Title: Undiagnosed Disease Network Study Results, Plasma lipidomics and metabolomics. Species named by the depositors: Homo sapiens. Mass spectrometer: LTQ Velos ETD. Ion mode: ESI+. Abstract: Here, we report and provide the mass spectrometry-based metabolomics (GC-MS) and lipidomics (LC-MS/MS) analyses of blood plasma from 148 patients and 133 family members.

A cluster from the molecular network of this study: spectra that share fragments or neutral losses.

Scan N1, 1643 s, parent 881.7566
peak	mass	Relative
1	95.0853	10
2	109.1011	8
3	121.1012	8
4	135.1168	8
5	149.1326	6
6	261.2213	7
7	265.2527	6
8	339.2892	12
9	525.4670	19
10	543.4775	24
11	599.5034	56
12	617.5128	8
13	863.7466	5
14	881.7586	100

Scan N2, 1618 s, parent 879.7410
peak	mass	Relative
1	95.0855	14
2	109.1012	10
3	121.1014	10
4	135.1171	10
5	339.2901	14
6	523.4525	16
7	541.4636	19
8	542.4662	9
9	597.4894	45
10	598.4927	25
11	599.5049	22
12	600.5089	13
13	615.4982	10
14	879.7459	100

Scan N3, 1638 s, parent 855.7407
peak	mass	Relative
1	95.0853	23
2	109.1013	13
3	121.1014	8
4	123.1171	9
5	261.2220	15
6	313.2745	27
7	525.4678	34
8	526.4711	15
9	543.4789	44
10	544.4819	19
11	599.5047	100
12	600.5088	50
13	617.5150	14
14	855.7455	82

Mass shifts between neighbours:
N1 vs N2: delta m/z 2.0156, +H2
N1 vs N3: delta m/z 26.0159, +C2H2

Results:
N2: C57H99O6+; most likely C57H98O6 as [M+H]+. No structure assigned.
N1: Assigned ions: 599.5034 C39H67O4+, 543.4775 C36H63O3+, 525.4670 C36H61O2+. C57H101O6+; most likely C57H100O6 as [M+H]+. No structure assigned. Confidence 0.95.
N3: C55H99O6+; most likely C55H98O6 as [M+H]+. No structure assigned.
